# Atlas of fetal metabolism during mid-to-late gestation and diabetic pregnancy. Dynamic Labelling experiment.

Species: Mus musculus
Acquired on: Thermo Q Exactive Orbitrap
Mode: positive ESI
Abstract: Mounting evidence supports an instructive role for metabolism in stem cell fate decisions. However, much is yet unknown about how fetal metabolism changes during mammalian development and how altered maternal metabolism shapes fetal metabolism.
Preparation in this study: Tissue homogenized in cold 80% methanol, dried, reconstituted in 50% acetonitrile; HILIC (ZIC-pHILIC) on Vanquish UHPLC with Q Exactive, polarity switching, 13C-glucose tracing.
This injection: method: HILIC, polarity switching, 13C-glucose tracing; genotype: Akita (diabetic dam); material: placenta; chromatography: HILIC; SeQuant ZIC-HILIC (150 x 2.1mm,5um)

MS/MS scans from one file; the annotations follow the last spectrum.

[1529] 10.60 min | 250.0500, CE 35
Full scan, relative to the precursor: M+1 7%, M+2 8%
strong (>30%): 160.9664 [C3H6KO3S+ (loss of C4H11NO)] 250.0508 [C7H17KNO4S+ (precursor)]
medium (5-30%): 104.8698 124.1122
[1538] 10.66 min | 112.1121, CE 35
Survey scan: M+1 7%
strong (>30%): 95.0858 [C7H11+ (loss of NH3)] 112.1121 [C7H14N+ (precursor)]
medium (5-30%): 67.0548 [C5H7+ (loss of C2H7N)]
[1553] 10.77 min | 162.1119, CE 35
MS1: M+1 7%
strong (>30%): 162.1122 [C7H16NO3+ (precursor)]
medium (5-30%): 60.0814 [C3H10N+] 102.0915 [C5H12NO+ (loss of C2H4O2)] 103.0392 [C4H7O3+ (loss of C3H9N)]
weak (<5%): 78.8692 85.0287 [C4H5O2+ (loss of C3H11NO)]
[1561] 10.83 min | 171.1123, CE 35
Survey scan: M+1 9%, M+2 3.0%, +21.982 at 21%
strong (>30%): 125.1073 [C7H13N2+ (loss of CH2O2)] 171.1125 [C8H15N2O2+ (precursor)]
medium (5-30%): 72.0450 [C3H6NO+ (loss of C5H9NO)] 89.0712 [C3H9N2O+ (loss of C5H6O)]
weak (<5%): 83.0858 [C6H11+ (loss of C2H4N2O2)] 100.0757 [C5H10NO+ (loss of C3H5NO)] 114.0914 [C6H12NO+ (loss of C2H3NO)] 126.0910 [C7H12NO+ (loss of CH3NO)] 142.0862 [C7H12NO2+ (loss of CH3N)] 154.0859 [C8H12NO2+ (loss of NH3)]
[1577] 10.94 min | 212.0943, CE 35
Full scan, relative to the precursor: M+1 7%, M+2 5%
strong (>30%): 212.0946 [C7H18NO4S+ (precursor)]
medium (5-30%): 90.0917 [C4H12NO+] 123.0110 [C3H7O3S+ (loss of C4H11NO)]
weak (<5%): 58.0652 [C3H8N+] 72.0813 [C4H10N+] 88.0758 [C4H10NO+] 141.0212 [C3H9O4S+ (loss of C4H9N)] 164.0374 [C5H10NO3S+ (loss of C2H8O)] 168.0686 [C5H14NO3S+ (loss of C2H4O)]

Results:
1529 (250.0500): Composition C7H17KNO4S+; not identified further. This ion alone may not settle the call.
1538 (112.1121): Composition C7H14N+; not identified further.
1553 (162.1119): Composition C7H16NO3+; not identified further.
1561 (171.1123): Composition C8H15N2O2+; not identified further.
1577 (212.0943): Composition C7H18NO4S+; not identified further.
